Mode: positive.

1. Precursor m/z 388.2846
'264.160','100' (C15H22NO3+); '320.222','17' (C19H30NO3+); '265.163','16';
'69.070','13' (C5H9+); '332.222','11' (C20H30NO3+); '208.097','7' (C11H14NO3+);
'388.286','6' (precursor); '182.154','5' (C11H20NO+); '95.086','4' (C7H11+);
'133.065','4' (C9H9O+); '304.227','4'; '81.070','4';
'321.226','4'; '184.074','3'; '57.070','3';
'137.060','3'; '333.226','3'; '226.144','3';
'121.065','3'; '302.212','3'; '165.091','2';
'121.102','2'
ID: C24H38NO3+; most likely C24H37NO3 as [M+H]+. No structure assigned. Confidence 0.97. It comes off at 5.5 min.

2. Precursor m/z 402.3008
'278.175','100' (C16H24NO3+); '389.223','43'; '228.139','43' (C15H18NO+);
'188.108','39' (C12H14NO+); '120.081','27' (C8H10N+); '373.191','26';
'202.123','21' (C13H16NO+); '166.087','20' (C9H12NO2+); '279.179','19';
'69.070','17' (C5H9+); '334.238','15' (C20H32NO3+); '306.280','14' (C20H36NO+);
'387.207','13'; '213.115','11' (C14H15NO+•); '388.214','11';
'216.139','10' (C14H18NO+); '346.238','10' (C21H32NO3+); '81.070','10' (C6H9+);
'95.086','10' (C7H11+); '174.092','10' (C11H12NO+); '372.183','9';
'384.329','8'
ID: C25H40NO3+; most likely C25H39NO3 as [M+H]+. No structure assigned. Confidence 0.94. It comes off at 5.6 min.

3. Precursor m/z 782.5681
'146.982','100' (C2H5NaO4P+); '86.097','45' (C5H12N+); '184.074','35';
'95.086','10' (C7H11+); '599.502','9' (C37H68NaO4+); '57.070','8' (C4H9+);
'81.070','7' (C6H9+); '83.086','7' (C6H11+); '71.086','6' (C5H11+);
'69.070','6' (C5H9+); '67.055','5' (C5H7+); '109.101','5' (C8H13+);
'97.101','4'; '600.505','4'; '85.101','4';
'723.494','3'; '71.073','3'; '577.519','3';
'121.102','3'; '135.117','3'; '125.000','3';
'55.055','2'
ID: [M+Na]+ of PC 34:1, C42H82NO8P. Confidence 0.93. It comes off at 5.6 min.

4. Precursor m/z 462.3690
'165.091','100' (C10H13O2+); '69.070','20' (C5H9+); '428.365','18';
'205.123','14' (C13H17O2+); '427.357','14' (C27H45N3O+•); '83.086','11' (C6H11+);
'81.070','9' (C6H9+); '164.084','9'; '177.091','8' (C11H13O2+);
'97.101','8' (C7H13+); '95.086','8' (C7H11+); '149.096','7' (C10H13O+);
'191.107','7' (C12H15O2+); '167.071','7' (C9H11O3+); '57.070','6' (C4H9+);
'203.108','6' (C13H15O2+); '166.094','6'; '163.112','6' (C11H15O+);
'109.101','5' (C8H13+); '151.076','5' (C9H11O2+); '55.055','4';
'123.117','4'
ID: Formula only (level 4): C27H47N3O3, [M+H]+. It comes off at 5.7 min.

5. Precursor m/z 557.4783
'235.206','100' (C16H27O+); '217.195','98' (C16H25+); '95.086','72' (C7H11+);
'97.101','72' (C7H13+); '135.117','70' (C10H15+); '81.070','64' (C6H9+);
'69.070','60' (C5H9+); '121.102','58' (C9H13+); '83.086','58' (C6H11+);
'253.217','52' (C16H29O2+); '285.243','44' (C17H33O3+); '109.101','41' (C8H13+);
'111.117','39' (C8H15+); '161.133','29' (C12H17+); '123.117','28' (C9H15+);
'147.117','28' (C11H15+); '133.102','28' (C10H13+); '139.112','25' (C9H15O+);
'67.055','24' (C5H7+); '107.086','22' (C8H11+); '119.086','21' (C9H11+);
'93.070','20' (C7H9+)
ID: Level 4: C33H64O6 | [M+H]+. It comes off at 5.9 min.

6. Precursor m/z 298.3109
'298.311','100' (precursor); '95.086','9' (C7H11+); '62.060','7' (C2H8NO+);
'109.101','6' (C8H13+); '81.070','6' (C6H9+); '69.070','6' (C5H9+);
'57.070','5' (C4H9+); '97.101','5' (C7H13+); '83.086','5' (C6H11+);
'71.086','5' (C5H11+); '102.092','4' (C5H12NO+); '85.101','4' (C6H13+);
'107.086','3' (C8H11+); '282.280','2' (C18H36NO+); '55.055','2' (C4H7+);
'133.086','2'; '121.101','2' (C9H13+); '67.055','2' (C5H7+);
'245.227','2'; '271.145','2'; '116.107','2' (C6H14NO+);
'79.054','2' (C6H7+)
ID: Best ion formula, uncertain: C19H40NO+. Confidence 0.90. It comes off at 5.9 min.

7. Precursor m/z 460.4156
'81.070','100' (C6H9+); '95.086','81' (C7H11+); '109.101','75' (C8H13+);
'69.070','49' (C5H9+); '107.086','45' (C8H11+); '121.102','40' (C9H13+);
'119.086','33' (C9H11+); '165.091','30' (C10H13O2+); '147.117','29' (C11H15+);
'135.117','29' (C10H15+); '83.086','26' (C6H11+); '123.117','26' (C9H15+);
'133.102','26' (C10H13+); '149.133','25' (C11H17+); '57.070','24' (C4H9+);
'93.070','24' (C7H9+); '159.117','23' (C12H15+); '161.133','21' (C12H17+);
'71.086','20' (C5H11+); '105.070','19' (C8H9+); '137.133','19' (C10H17+);
'97.101','17' (C7H13+)
ID: C30H54NO2+; most likely C30H50O2 as [M+NH4]+. No structure assigned. Class: Prenol lipids. Confidence 0.93. It comes off at 6.0 min.
Ranked candidates for C30H50O2 [M+NH4]+: diepoxysqualene, CC(=CCCC=C(C)CCC=C(C)CCC1OC1(C)C)CCC=C(C)CCC1OC1(C)C: 0.20 | CC(=CCCC=C(C)CCC1OC1(C)C)CCC=C(C)CCC=C(C)CCC1OC1(C)C: 0.03 | none of these: 0.77

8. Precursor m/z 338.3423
'97.101','100' (C7H13+); '338.342','98' (precursor); '83.086','93' (C6H11+);
'69.070','87' (C5H9+); '95.086','66' (C7H11+); '81.070','62' (C6H9+);
'57.070','61' (C4H9+); '71.086','47' (C5H11+); '135.117','45' (C10H15+);
'111.117','42' (C8H15+); '321.315','42' (C22H41O+); '109.101','41' (C8H13+);
'121.102','36' (C9H13+); '303.305','34' (C22H39+); '149.133','31' (C11H17+);
'67.055','29' (C5H7+); '97.065','28' (C6H9O+); '114.092','28' (C6H12NO+);
'55.055','27' (C4H7+); '100.076','27' (C5H10NO+); '107.086','25' (C8H11+);
'85.101','23' (C6H13+)
ID: The ion is C22H44NO+. Confidence 1.00. It comes off at 6.1 min.

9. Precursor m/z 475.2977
'363.172','100' (C20H28O4P+); '251.047','95' (C12H12O4P+); '307.110','75' (C16H20O4P+);
'364.176','26'; '57.070','26' (C4H9+); '419.235','14' (C24H36O4P+);
'252.050','13'; '308.113','12'; '420.239','5';
'365.178','1'; '364.199','1'; '147.117','1';
'109.102','1'
ID: C28H44O4P+; most likely C28H43O4P as [M+H]+. No structure assigned. Confidence 0.90. It comes off at 6.2 min.
Ranked candidates for C28H43O4P [M+H]+: bis(2,4-ditert-butylphenyl) hydrogen phosphate, CC(C)(C)c1ccc(OP(=O)(O)Oc2ccc(C(C)(C)C)cc2C(C)(C)C)c(C(C)(C)C)c1: 0.30 | bis(2,6-ditert-butylphenyl) hydrogen phosphate, CC(C)(C)c1cccc(C(C)(C)C)c1OP(=O)(O)Oc1c(C(C)(C)C)cccc1C(C)(C)C: 0.07 | CC(C)(C)CC(C)(C)c1ccc(OP(=O)(O)Oc2ccc(C(C)(C)CC(C)(C)C)cc2)cc1: 0.04 | bis(3,5-ditert-butylphenyl) hydrogen phosphate, CC(C)(C)c1cc(OP(=O)(O)Oc2cc(C(C)(C)C)cc(C(C)(C)C)c2)cc(C(C)(C)C)c1: 0.03 | none of these: 0.56

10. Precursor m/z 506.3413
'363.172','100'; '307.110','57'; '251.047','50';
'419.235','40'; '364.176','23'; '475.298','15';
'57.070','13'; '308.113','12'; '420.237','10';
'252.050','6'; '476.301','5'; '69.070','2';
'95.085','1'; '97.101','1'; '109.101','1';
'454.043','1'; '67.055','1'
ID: No annotation. It comes off at 6.4 min.

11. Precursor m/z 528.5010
'510.490','100' (C32H64NO3+); '256.264','66' (C16H34NO+); '60.045','64' (C2H6NO+);
'81.070','44' (C6H9+); '511.494','36'; '83.086','34' (C6H11+);
'238.253','34' (C16H32N+); '95.086','31' (C7H11+); '67.055','29' (C5H7+);
'492.476','28'; '69.070','24' (C5H9+); '109.101','20' (C8H13+);
'254.248','19' (C16H32NO+); '97.101','18' (C7H13+); '528.502','9' (precursor);
'70.066','8' (C4H8N+); '300.290','8' (C18H38NO2+); '284.297','8';
'111.117','7' (C8H15+); '55.055','7' (C4H7+); '121.102','6' (C9H13+);
'57.070','6' (C4H9+)
ID: C32H66NO4+; most likely C32H65NO4 as [M+H]+. No structure assigned. Confidence 0.98. It comes off at 6.5 min.

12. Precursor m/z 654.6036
'60.045','100' (C2H6NO+); '262.253','60' (C18H32N+); '280.264','46' (C18H34NO+);
'636.592','31' (C40H78NO4+); '298.274','24' (C18H36NO2+); '81.070','19' (C6H9+);
'637.596','18'; '95.086','16' (C7H11+); '59.050','14' (C3H7O+);
'109.101','13' (C8H13+); '263.257','12'; '67.055','12' (C5H7+);
'133.102','11' (C10H13+); '69.070','11' (C5H9+); '119.086','11' (C9H11+);
'281.267','11'; '83.086','10' (C6H11+); '121.102','10' (C9H13+);
'263.237','10' (C18H31O+); '97.101','9' (C7H13+); '93.070','9' (C7H9+);
'245.226','9' (C18H29+)
ID: C40H80NO5+; most likely C40H79NO5 as [M+H]+. No structure assigned. Confidence 0.99. It comes off at 7.0 min.

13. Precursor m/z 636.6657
'268.300','100' (C18H38N+); '282.316','24' (C19H40N+); '368.389','22' (C24H50NO+);
'269.303','17'; '264.269','13' (C18H34N+); '286.311','12' (C18H40NO+);
'618.655','10' (C42H84NO+); '83.086','9' (C6H11+); '97.101','9' (C7H13+);
'59.050','8' (C3H7O+); '69.070','8' (C5H9+); '57.070','7' (C4H9+);
'619.661','7'; '310.311','6' (C20H40NO+); '283.319','5';
'55.055','5' (C4H7+); '354.373','5' (C23H48NO+); '369.392','5';
'71.086','5' (C5H11+); '265.272','4'; '282.279','3';
'636.666','3' (precursor)
ID: C42H86NO2+; most likely C42H85NO2 as [M+H]+. No structure assigned. Confidence 0.82. It comes off at 7.1 min.
Ranked candidates for C42H85NO2 [M+H]+: N-[(2S,3R)-3-hydroxyoctadecan-2-yl]tetracosanamide, CCCCCCCCCCCCCCCCCCCCCCCC(=O)NC(C)C(O)CCCCCCCCCCCCCCC: 0.23 | none of these: 0.77

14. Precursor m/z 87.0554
'59.061','100' (C2H7N2+); '70.066','99'; '87.055','62' (precursor);
'60.045','47' (C2H6NO+); '71.050','17'; '58.066','13';
'69.070','11'; '69.034','8'; '71.013','5';
'53.003','4'; '68.050','4'; '70.029','4';
'71.073','3'; '56.050','3'; '57.058','1';
'53.039','1'; '74.097','1'
ID: C3H7N2O+; most likely C3H6N2O as [M+H]+. No structure assigned. Confidence 0.94. It comes off at 7.7 min.
Ranked candidates for C3H6N2O [M+H]+: N-methanimidoyl-N-methylformamide, CN(C=N)C=O: 0.32 | 3-aminoazetidin-2-one, NC1CNC1=O: 0.07 | N-(methyliminomethyl)formamide, CN=CNC=O: 0.05 | none of these: 0.56

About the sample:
Organism: Mus musculus
Mass spectrometer: Q-Exactive
Preparation in this study: Fecal pellets extracted in 50:50 methanol-water, dried, resuspended; Vanquish UPLC with C18 Kinetex column, Q Exactive, water/acetonitrile with 0.1% formic acid.
Sample metadata: material: feces
Study: assorted dataset
Keywords: hypoxia atherosclerosis sleep apnea
